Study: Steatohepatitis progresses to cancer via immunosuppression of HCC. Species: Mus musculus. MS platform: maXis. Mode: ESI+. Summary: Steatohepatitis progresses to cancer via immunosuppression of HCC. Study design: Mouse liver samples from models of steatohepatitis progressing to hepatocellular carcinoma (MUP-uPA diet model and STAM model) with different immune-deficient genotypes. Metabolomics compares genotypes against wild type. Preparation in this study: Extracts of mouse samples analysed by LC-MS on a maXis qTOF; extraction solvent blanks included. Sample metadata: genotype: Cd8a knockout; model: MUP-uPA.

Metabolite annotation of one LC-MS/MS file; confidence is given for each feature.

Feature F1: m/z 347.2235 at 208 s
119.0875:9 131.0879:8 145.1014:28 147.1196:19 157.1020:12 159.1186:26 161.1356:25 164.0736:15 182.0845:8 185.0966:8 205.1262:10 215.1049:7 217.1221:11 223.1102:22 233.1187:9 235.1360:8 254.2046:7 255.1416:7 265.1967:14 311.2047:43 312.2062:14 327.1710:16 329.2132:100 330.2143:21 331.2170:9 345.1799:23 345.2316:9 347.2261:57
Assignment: Composition C21H31O4+; not identified further.
Fragment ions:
m/z 347.2261 C21H31O4+ precursor
m/z 329.2132 C21H29O3+ (loss of H2O)
m/z 311.2047 C21H27O2+ (loss of 2 H2O)
m/z 265.1967 C20H25+ (loss of CH6O4)
m/z 235.1360 C14H19O3+
m/z 233.1187 C14H17O3+
m/z 217.1221 C14H17O2+
m/z 205.1262 C13H17O2+
m/z 185.0966 C13H13O+
m/z 161.1356 C12H17+
m/z 159.1186 C12H15+
m/z 157.1020 C12H13+
m/z 147.1196 C11H15+
m/z 145.1014 C11H13+
m/z 131.0879 C10H11+
m/z 119.0875 C9H11+

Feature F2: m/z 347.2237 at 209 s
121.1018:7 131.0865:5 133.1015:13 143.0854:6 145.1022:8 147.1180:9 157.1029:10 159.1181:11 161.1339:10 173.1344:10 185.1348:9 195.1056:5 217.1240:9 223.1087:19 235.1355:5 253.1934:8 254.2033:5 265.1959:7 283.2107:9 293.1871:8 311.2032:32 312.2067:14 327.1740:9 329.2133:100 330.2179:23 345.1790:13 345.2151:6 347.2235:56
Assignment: Composition C21H31O4+; not identified further.
Fragment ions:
m/z 347.2235 C21H31O4+ precursor
m/z 329.2133 C21H29O3+ (loss of H2O)
m/z 311.2032 C21H27O2+ (loss of 2 H2O)
m/z 283.2107 C20H27O+ (loss of CH2O2 + H2O)
m/z 265.1959 C20H25+ (loss of CH6O4)
m/z 235.1355 C14H19O3+
m/z 217.1240 C14H17O2+
m/z 185.1348 C14H17+
m/z 173.1344 C13H17+
m/z 161.1339 C12H17+
m/z 159.1181 C12H15+
m/z 157.1029 C12H13+
m/z 147.1180 C11H15+
m/z 145.1022 C11H13+
m/z 143.0854 C11H11+
m/z 133.1015 C10H13+
m/z 131.0865 C10H11+
m/z 121.1018 C9H13+
Structure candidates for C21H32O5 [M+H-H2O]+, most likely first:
Tetrahydrocortisone, CC12CCC(O)CC1CCC1C2C(=O)CC2(C)C1CCC2(O)C(=O)CO, p=0.15
not listed, p=0.85

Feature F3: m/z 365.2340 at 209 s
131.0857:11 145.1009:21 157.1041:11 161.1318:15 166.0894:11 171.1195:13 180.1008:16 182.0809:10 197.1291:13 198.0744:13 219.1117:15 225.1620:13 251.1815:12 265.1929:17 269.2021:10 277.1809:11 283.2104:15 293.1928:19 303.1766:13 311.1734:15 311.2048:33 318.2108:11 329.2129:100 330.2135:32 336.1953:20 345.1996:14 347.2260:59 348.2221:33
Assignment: Composition C21H33O5+; not identified further.
Fragment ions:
m/z 347.2260 C21H31O4+ (loss of H2O)
m/z 329.2129 C21H29O3+ (loss of 2 H2O)
m/z 311.2048 C21H27O2+ (loss of 3 H2O)
m/z 293.1928 C21H25O+ (loss of H8O4)
m/z 283.2104 C20H27O+ (loss of CH6O4)
m/z 277.1809 C17H25O3+ (loss of C4H8O2)
m/z 251.1815 C19H23+
m/z 171.1195 C13H15+
m/z 157.1041 C12H13+
m/z 145.1009 C11H13+
m/z 131.0857 C10H11+
Structure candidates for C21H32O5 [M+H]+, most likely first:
Tetrahydrocortisone, CC12CCC(O)CC1CCC1C2C(=O)CC2(C)C1CCC2(O)C(=O)CO, p=0.20
Tetrahydroaldosterone, CC12CCC(O)CC1CCC1C2C2CC3(C(O)O2)C(C(=O)CO)CCC13, p=0.04
18-Hydroxy-11-dehydrotetrahydrocorticosterone, CC12CCC(O)CC1CCC1C2C(=O)CC2(CO)C(C(=O)CO)CCC12, p=0.04
not listed, p=0.72

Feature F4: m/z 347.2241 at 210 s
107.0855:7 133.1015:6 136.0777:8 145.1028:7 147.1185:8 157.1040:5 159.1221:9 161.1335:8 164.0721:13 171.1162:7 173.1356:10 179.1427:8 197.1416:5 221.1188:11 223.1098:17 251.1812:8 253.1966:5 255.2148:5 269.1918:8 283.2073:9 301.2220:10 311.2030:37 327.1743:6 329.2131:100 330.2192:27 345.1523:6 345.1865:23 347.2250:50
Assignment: Composition C21H31O4+; not identified further.
Fragment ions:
m/z 347.2250 C21H31O4+ precursor
m/z 329.2131 C21H29O3+ (loss of H2O)
m/z 311.2030 C21H27O2+ (loss of 2 H2O)
m/z 301.2220 C20H29O2+ (loss of CH2O2)
m/z 283.2073 C20H27O+ (loss of CH2O2 + H2O)
m/z 269.1918 C19H25O+ (loss of C2H6O3)
m/z 255.2148 C19H27+ (loss of C2H4O4)
m/z 253.1966 C19H25+ (loss of C2H6O4)
m/z 251.1812 C19H23+ (loss of C2H8O4)
m/z 221.1188 C13H17O3+
m/z 179.1427 C12H19O+
m/z 173.1356 C13H17+
m/z 171.1162 C13H15+
m/z 161.1335 C12H17+
m/z 157.1040 C12H13+
m/z 147.1185 C11H15+
m/z 145.1028 C11H13+
m/z 133.1015 C10H13+
m/z 107.0855 C8H11+

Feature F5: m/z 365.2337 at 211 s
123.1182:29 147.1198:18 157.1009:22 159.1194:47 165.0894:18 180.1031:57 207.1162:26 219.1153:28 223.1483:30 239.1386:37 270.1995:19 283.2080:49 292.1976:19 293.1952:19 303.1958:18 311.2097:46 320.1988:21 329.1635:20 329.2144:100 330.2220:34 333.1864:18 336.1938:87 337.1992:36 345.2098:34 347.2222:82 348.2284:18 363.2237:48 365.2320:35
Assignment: Composition C21H33O5+; not identified further.
Fragment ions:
m/z 365.2320 C21H33O5+ precursor
m/z 347.2222 C21H31O4+ (loss of H2O)
m/z 329.2144 C21H29O3+ (loss of 2 H2O)
m/z 303.1958 C19H27O3+ (loss of C2H6O2)
m/z 293.1952 C21H25O+ (loss of H8O4)
m/z 283.2080 C20H27O+ (loss of CH6O4)
m/z 159.1194 C12H15+
m/z 157.1009 C12H13+
m/z 147.1198 C11H15+
m/z 123.1182 C9H15+
Structure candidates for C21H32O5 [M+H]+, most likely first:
Tetrahydroaldosterone, CC12CCC(O)CC1CCC1C2C2CC3(C(O)O2)C(C(=O)CO)CCC13, p=0.06
Tetrahydrocortisone, CC12CCC(O)CC1CCC1C2C(=O)CC2(C)C1CCC2(O)C(=O)CO, p=0.05
not listed, p=0.89

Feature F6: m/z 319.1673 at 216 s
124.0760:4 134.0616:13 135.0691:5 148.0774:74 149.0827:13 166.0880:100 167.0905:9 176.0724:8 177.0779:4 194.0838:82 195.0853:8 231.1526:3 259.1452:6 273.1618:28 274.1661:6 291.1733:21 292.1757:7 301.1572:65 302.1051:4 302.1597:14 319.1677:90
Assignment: Composition C17H23N2O4+; not identified further.
Fragment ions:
m/z 319.1677 C17H23N2O4+ precursor
m/z 301.1572 C17H21N2O3+ (loss of H2O)
m/z 291.1733 C16H23N2O3+ (loss of CO)
m/z 273.1618 C16H21N2O2+ (loss of CH2O2)
m/z 259.1452 C15H19N2O2+ (loss of C2H4O2)
m/z 194.0838 C10H12NO3+
m/z 176.0724 C10H10NO2+
m/z 166.0880 C9H12NO2+
m/z 148.0774 C9H10NO+
m/z 134.0616 C8H8NO+

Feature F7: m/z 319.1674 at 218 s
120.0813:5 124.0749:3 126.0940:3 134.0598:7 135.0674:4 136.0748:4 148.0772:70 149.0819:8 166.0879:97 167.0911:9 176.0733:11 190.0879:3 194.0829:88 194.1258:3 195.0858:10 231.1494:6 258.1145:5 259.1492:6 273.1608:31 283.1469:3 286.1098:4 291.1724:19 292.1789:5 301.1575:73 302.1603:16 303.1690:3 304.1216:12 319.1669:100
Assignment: Composition C17H23N2O4+; not identified further.
Fragment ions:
m/z 319.1669 C17H23N2O4+ precursor
m/z 301.1575 C17H21N2O3+ (loss of H2O)
m/z 291.1724 C16H23N2O3+ (loss of CO)
m/z 273.1608 C16H21N2O2+ (loss of CH2O2)
m/z 259.1492 C15H19N2O2+ (loss of C2H4O2)
m/z 258.1145 C15H16NO3+ (loss of C2H7NO)
m/z 231.1494 C14H19N2O+ (loss of C3H4O3)
m/z 194.0829 C10H12NO3+
m/z 176.0733 C10H10NO2+
m/z 166.0879 C9H12NO2+
m/z 148.0772 C9H10NO+
m/z 134.0598 C8H8NO+
m/z 120.0813 C8H10N+

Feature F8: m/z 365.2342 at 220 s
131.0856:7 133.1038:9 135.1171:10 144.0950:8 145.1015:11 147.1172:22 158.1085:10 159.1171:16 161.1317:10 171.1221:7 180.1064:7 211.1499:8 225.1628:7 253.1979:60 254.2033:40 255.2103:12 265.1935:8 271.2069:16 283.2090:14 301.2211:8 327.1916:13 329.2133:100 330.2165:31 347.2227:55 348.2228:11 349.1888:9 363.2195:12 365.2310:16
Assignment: Composition C21H33O5+; not identified further.
Fragment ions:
m/z 365.2310 C21H33O5+ precursor
m/z 347.2227 C21H31O4+ (loss of H2O)
m/z 329.2133 C21H29O3+ (loss of 2 H2O)
m/z 301.2211 C20H29O2+ (loss of CH2O2 + H2O)
m/z 283.2090 C20H27O+ (loss of CH6O4)
m/z 271.2069 C19H27O+ (loss of C2H6O4)
m/z 255.2103 C19H27+
m/z 253.1979 C19H25+
m/z 159.1171 C12H15+
m/z 147.1172 C11H15+
m/z 145.1015 C11H13+
m/z 135.1171 C10H15+
m/z 133.1038 C10H13+
m/z 131.0856 C10H11+

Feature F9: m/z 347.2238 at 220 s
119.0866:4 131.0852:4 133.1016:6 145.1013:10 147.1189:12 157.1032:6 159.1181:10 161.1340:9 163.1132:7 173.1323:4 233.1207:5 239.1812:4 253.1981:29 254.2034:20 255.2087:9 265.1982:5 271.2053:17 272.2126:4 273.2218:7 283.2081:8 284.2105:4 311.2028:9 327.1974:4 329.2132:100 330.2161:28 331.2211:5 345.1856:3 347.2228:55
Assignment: Composition C21H31O4+; not identified further.
Fragment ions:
m/z 347.2228 C21H31O4+ precursor
m/z 329.2132 C21H29O3+ (loss of H2O)
m/z 311.2028 C21H27O2+ (loss of 2 H2O)
m/z 283.2081 C20H27O+ (loss of CH2O2 + H2O)
m/z 273.2218 C19H29O+ (loss of C2H2O3)
m/z 271.2053 C19H27O+ (loss of C2H4O3)
m/z 265.1982 C20H25+ (loss of CH6O4)
m/z 253.1981 C19H25+ (loss of C2H6O4)
m/z 239.1812 C18H23+
m/z 233.1207 C14H17O3+
m/z 173.1323 C13H17+
m/z 163.1132 C11H15O+
m/z 161.1340 C12H17+
m/z 159.1181 C12H15+
m/z 157.1032 C12H13+
m/z 147.1189 C11H15+
m/z 145.1013 C11H13+
m/z 133.1016 C10H13+
m/z 131.0852 C10H11+
m/z 119.0866 C9H11+

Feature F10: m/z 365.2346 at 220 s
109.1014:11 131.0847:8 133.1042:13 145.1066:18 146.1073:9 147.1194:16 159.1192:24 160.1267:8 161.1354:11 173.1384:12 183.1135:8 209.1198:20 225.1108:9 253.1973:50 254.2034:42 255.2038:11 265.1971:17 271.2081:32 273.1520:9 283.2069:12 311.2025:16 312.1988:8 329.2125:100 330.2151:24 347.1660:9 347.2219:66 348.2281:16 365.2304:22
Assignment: Composition C21H33O5+; not identified further. Likely class: Steroids and steroid derivatives.
Fragment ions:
m/z 347.2219 C21H31O4+ (loss of H2O)
m/z 329.2125 C21H29O3+ (loss of 2 H2O)
m/z 311.2025 C21H27O2+ (loss of 3 H2O)
m/z 283.2069 C20H27O+ (loss of CH6O4)
m/z 271.2081 C19H27O+ (loss of C2H6O4)
m/z 265.1971 C20H25+
m/z 253.1973 C19H25+
m/z 209.1198 C12H17O3+
m/z 161.1354 C12H17+
m/z 159.1192 C12H15+
m/z 147.1194 C11H15+
m/z 131.0847 C10H11+
m/z 109.1014 C8H13+

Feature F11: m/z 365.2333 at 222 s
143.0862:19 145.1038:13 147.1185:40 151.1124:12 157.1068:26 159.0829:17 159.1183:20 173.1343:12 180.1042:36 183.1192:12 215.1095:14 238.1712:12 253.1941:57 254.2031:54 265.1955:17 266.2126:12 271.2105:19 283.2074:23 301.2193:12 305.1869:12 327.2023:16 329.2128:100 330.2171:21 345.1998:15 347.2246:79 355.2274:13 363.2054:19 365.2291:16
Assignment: Composition C21H33O5+; not identified further.
Fragment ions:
m/z 347.2246 C21H31O4+ (loss of H2O)
m/z 329.2128 C21H29O3+ (loss of 2 H2O)
m/z 301.2193 C20H29O2+ (loss of CH2O2 + H2O)
m/z 283.2074 C20H27O+ (loss of CH6O4)
m/z 271.2105 C19H27O+ (loss of C2H6O4)
m/z 265.1955 C20H25+
m/z 253.1941 C19H25+
m/z 183.1192 C14H15+
m/z 173.1343 C13H17+
m/z 159.1183 C12H15+
m/z 159.0829 C11H11O+
m/z 151.1124 C10H15O+
m/z 147.1185 C11H15+
m/z 145.1038 C11H13+
m/z 143.0862 C11H11+
Structure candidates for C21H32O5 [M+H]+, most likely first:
Tetrahydrocortisone, CC12CCC(O)CC1CCC1C2C(=O)CC2(C)C1CCC2(O)C(=O)CO, p=0.07
5beta-dihydrocortisol, CC12CCC(=O)CC1CCC1C2C(O)CC2(C)C1CCC2(O)C(=O)CO, p=0.05
3a,11b,21-Trihydroxy-20-oxo-5b-pregnan-18-al, CC12CCC(O)CC1CCC1C2C(O)CC2(C=O)C(C(=O)CO)CCC12, p=0.05
not listed, p=0.83

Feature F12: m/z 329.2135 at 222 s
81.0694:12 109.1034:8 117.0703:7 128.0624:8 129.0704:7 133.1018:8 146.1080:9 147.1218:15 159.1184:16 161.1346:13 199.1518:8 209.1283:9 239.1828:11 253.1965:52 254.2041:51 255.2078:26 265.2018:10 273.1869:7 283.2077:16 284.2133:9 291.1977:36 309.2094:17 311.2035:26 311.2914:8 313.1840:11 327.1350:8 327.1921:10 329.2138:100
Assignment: Best ion formula, uncertain: C21H29O3+.
Fragment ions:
m/z 329.2138 C21H29O3+ precursor
m/z 313.1840 C20H25O3+ (loss of CH4)
m/z 311.2035 C21H27O2+ (loss of H2O)
m/z 291.1977 C18H27O3+ (loss of C3H2)
m/z 283.2077 C20H27O+ (loss of CH2O2)
m/z 273.1869 C18H25O2+ (loss of C3H4O)
m/z 253.1965 C19H25+ (loss of C2H4O3)
m/z 239.1828 C18H23+ (loss of C3H6O3)
m/z 199.1518 C15H19+
m/z 161.1346 C12H17+
m/z 159.1184 C12H15+
m/z 133.1018 C10H13+
m/z 129.0704 C10H9+
m/z 117.0703 C9H9+
m/z 109.1034 C8H13+
m/z 81.0694 C6H9+

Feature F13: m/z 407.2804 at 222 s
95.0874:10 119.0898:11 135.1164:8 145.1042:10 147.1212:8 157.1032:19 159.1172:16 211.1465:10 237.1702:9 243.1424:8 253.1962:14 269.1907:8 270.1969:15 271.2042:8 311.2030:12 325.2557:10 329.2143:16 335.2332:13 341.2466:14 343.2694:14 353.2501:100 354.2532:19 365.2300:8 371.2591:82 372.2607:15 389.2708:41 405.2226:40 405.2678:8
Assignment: Composition C24H39O5+; not identified further.
Fragment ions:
m/z 389.2708 C24H37O4+ (loss of H2O)
m/z 371.2591 C24H35O3+ (loss of 2 H2O)
m/z 353.2501 C24H33O2+ (loss of 3 H2O)
m/z 343.2694 C23H35O2+ (loss of CH2O2 + H2O)
m/z 341.2466 C23H33O2+ (loss of CH6O3)
m/z 329.2143 C21H29O3+ (loss of C3H10O2)
m/z 325.2557 C23H33O+ (loss of CH6O4)
m/z 311.2030 C21H27O2+ (loss of C3H12O3)
m/z 237.1702 C11H25O5+
m/z 159.1172 C12H15+
m/z 157.1032 C12H13+
m/z 135.1164 C10H15+
m/z 95.0874 C7H11+

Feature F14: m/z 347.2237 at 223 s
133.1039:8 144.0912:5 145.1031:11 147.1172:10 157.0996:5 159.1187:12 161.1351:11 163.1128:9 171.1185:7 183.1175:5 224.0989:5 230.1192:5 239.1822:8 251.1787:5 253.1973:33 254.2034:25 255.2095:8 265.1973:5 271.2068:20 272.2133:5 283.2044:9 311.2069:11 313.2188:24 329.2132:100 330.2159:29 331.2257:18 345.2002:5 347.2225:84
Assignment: Composition C21H31O4+; not identified further. Likely class: Steroids and steroid derivatives.
Fragment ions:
m/z 347.2225 C21H31O4+ precursor
m/z 329.2132 C21H29O3+ (loss of H2O)
m/z 271.2068 C19H27O+ (loss of C2H4O3)
m/z 265.1973 C20H25+ (loss of CH6O4)
m/z 253.1973 C19H25+ (loss of C2H6O4)
m/z 251.1787 C19H23+ (loss of C2H8O4)
m/z 239.1822 C18H23+
m/z 183.1175 C14H15+
m/z 171.1185 C13H15+
m/z 163.1128 C11H15O+
m/z 161.1351 C12H17+
m/z 159.1187 C12H15+
m/z 147.1172 C11H15+
m/z 145.1031 C11H13+
m/z 133.1039 C10H13+

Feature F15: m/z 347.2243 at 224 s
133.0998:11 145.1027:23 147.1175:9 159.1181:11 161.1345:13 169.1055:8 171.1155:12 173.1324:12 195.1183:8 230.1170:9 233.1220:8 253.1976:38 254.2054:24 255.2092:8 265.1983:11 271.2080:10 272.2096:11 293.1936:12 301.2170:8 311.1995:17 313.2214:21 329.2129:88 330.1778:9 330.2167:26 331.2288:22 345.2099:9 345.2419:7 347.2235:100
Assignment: Composition C21H31O4+; not identified further.
Fragment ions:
m/z 347.2235 C21H31O4+ precursor
m/z 329.2129 C21H29O3+ (loss of H2O)
m/z 311.1995 C21H27O2+ (loss of 2 H2O)
m/z 301.2170 C20H29O2+ (loss of CH2O2)
m/z 293.1936 C21H25O+ (loss of 3 H2O)
m/z 271.2080 C19H27O+ (loss of C2H4O3)
m/z 265.1983 C20H25+ (loss of CH6O4)
m/z 253.1976 C19H25+ (loss of C2H6O4)
m/z 173.1324 C13H17+
m/z 161.1345 C12H17+
m/z 159.1181 C12H15+
m/z 147.1175 C11H15+
m/z 145.1027 C11H13+

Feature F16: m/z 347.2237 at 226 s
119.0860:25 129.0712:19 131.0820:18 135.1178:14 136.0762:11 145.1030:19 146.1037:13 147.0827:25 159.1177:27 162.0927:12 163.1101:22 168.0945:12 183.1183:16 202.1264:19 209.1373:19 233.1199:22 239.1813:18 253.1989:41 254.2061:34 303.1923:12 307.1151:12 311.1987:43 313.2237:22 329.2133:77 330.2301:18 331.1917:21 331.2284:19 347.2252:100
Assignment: Composition C21H31O4+; not identified further.
Fragment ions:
m/z 347.2252 C21H31O4+ precursor
m/z 331.1917 C20H27O4+ (loss of CH4)
m/z 329.2133 C21H29O3+ (loss of H2O)
m/z 253.1989 C19H25+ (loss of C2H6O4)
m/z 239.1813 C18H23+
m/z 233.1199 C14H17O3+
m/z 183.1183 C14H15+
m/z 159.1177 C12H15+
m/z 147.0827 C10H11O+
m/z 145.1030 C11H13+
m/z 135.1178 C10H15+
m/z 129.0712 C10H9+
m/z 119.0860 C9H11+

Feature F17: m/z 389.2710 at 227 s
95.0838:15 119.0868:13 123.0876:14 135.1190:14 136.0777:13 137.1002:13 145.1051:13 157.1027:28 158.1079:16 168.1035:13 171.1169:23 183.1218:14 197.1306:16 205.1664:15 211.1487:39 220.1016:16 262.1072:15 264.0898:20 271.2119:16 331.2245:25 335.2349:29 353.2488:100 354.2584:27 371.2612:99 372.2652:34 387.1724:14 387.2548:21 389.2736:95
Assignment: Composition C24H37O4+; not identified further. Likely class: Steroids and steroid derivatives.
Fragment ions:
m/z 389.2736 C24H37O4+ precursor
m/z 371.2612 C24H35O3+ (loss of H2O)
m/z 353.2488 C24H33O2+ (loss of 2 H2O)
m/z 211.1487 C16H19+
m/z 171.1169 C13H15+
m/z 157.1027 C12H13+
m/z 135.1190 C10H15+
m/z 119.0868 C9H11+
Structure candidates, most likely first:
3,12-Diketocholanic acid, CC(CCC(=O)O)C1CCC2C3CCC4CC(=O)CCC4(C)C3CC(=O)C12C as [M+H]+, p=0.14
7-Ketodeoxycholic acid, CC(CCC(=O)O)C1CCC2C3C(=O)CC4CC(O)CCC4(C)C3CC(O)C12C as [M+H-H2O]+, p=0.04
CC(CCC(=O)O)C1CCC2C3C(O)C(O)C4CC(O)CCC4(C)C3CC(O)C12C as [M+H-2H2O]+, p=0.03
not listed, p=0.79

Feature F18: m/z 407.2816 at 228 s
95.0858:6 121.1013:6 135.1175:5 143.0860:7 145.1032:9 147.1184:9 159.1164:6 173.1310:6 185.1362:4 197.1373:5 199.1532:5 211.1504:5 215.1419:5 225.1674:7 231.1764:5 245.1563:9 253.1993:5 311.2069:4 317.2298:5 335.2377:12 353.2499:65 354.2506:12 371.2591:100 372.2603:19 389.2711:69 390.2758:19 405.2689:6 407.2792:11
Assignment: Composition C24H39O5+; not identified further. Likely class: Steroids and steroid derivatives.
Fragment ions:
m/z 407.2792 C24H39O5+ precursor
m/z 389.2711 C24H37O4+ (loss of H2O)
m/z 371.2591 C24H35O3+ (loss of 2 H2O)
m/z 353.2499 C24H33O2+ (loss of 3 H2O)
m/z 335.2377 C24H31O+ (loss of H8O4)
m/z 317.2298 C24H29+ (loss of H10O5)
m/z 245.1563 C16H21O2+
m/z 231.1764 C16H23O+
m/z 211.1504 C16H19+
m/z 159.1164 C12H15+
m/z 147.1184 C11H15+
m/z 145.1032 C11H13+
m/z 143.0860 C11H11+
m/z 135.1175 C10H15+
m/z 121.1013 C9H13+
m/z 95.0858 C7H11+

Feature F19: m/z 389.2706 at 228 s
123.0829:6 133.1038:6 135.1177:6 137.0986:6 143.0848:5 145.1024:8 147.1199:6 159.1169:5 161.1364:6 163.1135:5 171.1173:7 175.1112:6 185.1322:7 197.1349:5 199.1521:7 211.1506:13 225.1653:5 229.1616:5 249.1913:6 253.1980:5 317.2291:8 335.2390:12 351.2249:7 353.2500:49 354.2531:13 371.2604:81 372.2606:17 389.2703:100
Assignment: Composition C24H37O4+; not identified further.
Fragment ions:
m/z 389.2703 C24H37O4+ precursor
m/z 371.2604 C24H35O3+ (loss of H2O)
m/z 353.2500 C24H33O2+ (loss of 2 H2O)
m/z 335.2390 C24H31O+ (loss of 3 H2O)
m/z 317.2291 C24H29+ (loss of H8O4)
m/z 253.1980 C19H25+
m/z 229.1616 C16H21O+
m/z 225.1653 C17H21+
m/z 211.1506 C16H19+
m/z 197.1349 C15H17+
m/z 185.1322 C14H17+
m/z 175.1112 C12H15O+
m/z 171.1173 C13H15+
m/z 163.1135 C11H15O+
m/z 159.1169 C12H15+
m/z 145.1024 C11H13+
m/z 143.0848 C11H11+
m/z 137.0986 C9H13O+
m/z 135.1177 C10H15+
m/z 133.1038 C10H13+
m/z 123.0829 C8H11O+

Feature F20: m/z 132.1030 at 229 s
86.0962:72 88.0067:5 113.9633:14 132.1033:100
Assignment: Ion C6H14NO2+, likely [M+H]+ of C6H13NO2; structure open.
Fragment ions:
m/z 132.1033 C6H14NO2+ precursor
m/z 86.0962 C5H12N+ (loss of CH2O2)
Structure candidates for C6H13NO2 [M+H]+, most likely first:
Isoleucine, CCC(C)C(N)C(=O)O, p=0.30
Leucine, CC(C)CC(N)C(=O)O, p=0.05
not listed, p=0.65

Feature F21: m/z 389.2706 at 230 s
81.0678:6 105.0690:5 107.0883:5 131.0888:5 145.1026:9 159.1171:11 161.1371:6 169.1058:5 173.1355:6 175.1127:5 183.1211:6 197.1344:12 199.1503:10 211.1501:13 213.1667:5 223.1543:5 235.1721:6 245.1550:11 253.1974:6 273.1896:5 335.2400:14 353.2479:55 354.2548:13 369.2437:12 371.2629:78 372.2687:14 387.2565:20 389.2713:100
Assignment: Composition C24H37O4+; not identified further.
Fragment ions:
m/z 389.2713 C24H37O4+ precursor
m/z 371.2629 C24H35O3+ (loss of H2O)
m/z 353.2479 C24H33O2+ (loss of 2 H2O)
m/z 335.2400 C24H31O+ (loss of 3 H2O)
m/z 273.1896 C18H25O2+
m/z 253.1974 C19H25+
m/z 245.1550 C16H21O2+
m/z 235.1721 C15H23O2+
m/z 213.1667 C16H21+
m/z 211.1501 C16H19+
m/z 199.1503 C15H19+
m/z 197.1344 C15H17+
m/z 175.1127 C12H15O+
m/z 173.1355 C13H17+
m/z 159.1171 C12H15+
m/z 145.1026 C11H13+
m/z 105.0690 C8H9+

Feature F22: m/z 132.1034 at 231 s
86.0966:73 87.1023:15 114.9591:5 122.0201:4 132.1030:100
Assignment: Ion C6H14NO2+, likely [M+H]+ of C6H13NO2; structure open.
Fragment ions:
m/z 132.1030 C6H14NO2+ precursor
m/z 86.0966 C5H12N+ (loss of CH2O2)
Structure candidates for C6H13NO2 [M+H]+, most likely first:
Leucine, CC(C)CC(N)C(=O)O, p=0.33
not listed, p=0.67
